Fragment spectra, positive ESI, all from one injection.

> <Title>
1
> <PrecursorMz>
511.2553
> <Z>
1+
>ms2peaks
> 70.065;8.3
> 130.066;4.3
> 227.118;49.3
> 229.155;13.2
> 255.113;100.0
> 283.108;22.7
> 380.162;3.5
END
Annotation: C27H35N4O6+; most likely C27H34N4O6 as [M+H]+. No structure assigned. Confidence 0.95. Eluted at 6.5 min.
Fragment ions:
  283.108 = C16H15N2O3+
  255.113 = C15H15N2O2+
  229.155 = C11H21N2O3+
  227.118 = C14H15N2O+
  130.066 = C9H8N+
  70.065 = C4H8N+

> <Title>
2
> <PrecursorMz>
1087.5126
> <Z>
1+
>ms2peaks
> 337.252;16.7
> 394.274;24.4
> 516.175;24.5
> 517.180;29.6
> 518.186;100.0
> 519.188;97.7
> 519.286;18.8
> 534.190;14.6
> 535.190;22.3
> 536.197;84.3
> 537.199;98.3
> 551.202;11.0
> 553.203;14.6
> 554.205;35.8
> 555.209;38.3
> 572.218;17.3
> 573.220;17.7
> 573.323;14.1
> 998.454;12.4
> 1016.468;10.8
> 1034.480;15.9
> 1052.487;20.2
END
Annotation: No annotation. Eluted at 6.6 min.

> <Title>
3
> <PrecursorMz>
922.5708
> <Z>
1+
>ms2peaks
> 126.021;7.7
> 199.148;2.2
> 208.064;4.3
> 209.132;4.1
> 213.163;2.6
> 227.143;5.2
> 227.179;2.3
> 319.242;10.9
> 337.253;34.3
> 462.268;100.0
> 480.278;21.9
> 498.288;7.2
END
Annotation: No annotation. Eluted at 6.6 min.

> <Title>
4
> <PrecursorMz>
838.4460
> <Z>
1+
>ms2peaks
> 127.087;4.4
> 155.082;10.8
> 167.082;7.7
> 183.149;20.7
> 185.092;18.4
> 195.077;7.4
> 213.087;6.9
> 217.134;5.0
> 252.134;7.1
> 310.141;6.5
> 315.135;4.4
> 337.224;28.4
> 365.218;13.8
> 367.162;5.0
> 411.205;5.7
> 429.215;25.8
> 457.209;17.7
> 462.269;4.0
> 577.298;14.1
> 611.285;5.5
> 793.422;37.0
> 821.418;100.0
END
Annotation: C41H60N9O10+; most likely C41H56N8O10 as [M+NH4]+. No structure assigned. Confidence 0.91. Eluted at 6.7 min.
Fragment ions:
  821.418 = C41H57N8O10+ (loss of NH3)
  793.422 = C40H57N8O9+ (loss of CH3NO)
  577.298 = C27H41N6O8+
  411.205 = C23H23N8+
  337.224 = C17H29N4O3+
  252.134 = C12H18N3O3+
  217.134 = C13H17N2O+
  213.087 = C9H13N2O4+
  195.077 = C9H11N2O3+
  185.092 = C8H13N2O3+
  183.149 = C10H19N2O+
  167.082 = C8H11N2O2+
  155.082 = C7H11N2O2+
  127.087 = C6H11N2O+

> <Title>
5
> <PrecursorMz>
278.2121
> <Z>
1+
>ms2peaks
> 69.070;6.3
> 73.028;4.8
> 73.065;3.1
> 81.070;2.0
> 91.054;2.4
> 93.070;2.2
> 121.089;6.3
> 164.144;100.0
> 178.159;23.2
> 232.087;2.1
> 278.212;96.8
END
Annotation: Ion formula C17H28NO2+; adduct and structure open. Confidence 0.98. Eluted at 6.8 min.
Fragment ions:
  278.212 = C17H28NO2+ (precursor)
  178.159 = C12H20N+
  164.144 = C11H18N+
  73.028 = C3H5O2+
  69.070 = C5H9+

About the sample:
Source: Burkholderia
Instrument: Orbitrap ID-X
Study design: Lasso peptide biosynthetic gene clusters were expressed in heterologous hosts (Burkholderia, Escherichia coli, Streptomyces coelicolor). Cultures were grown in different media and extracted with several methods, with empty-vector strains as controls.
Medium: 2S4G
Extract: butanol
Method: Orbitrap ID-X LC-MS/MS
Dataset: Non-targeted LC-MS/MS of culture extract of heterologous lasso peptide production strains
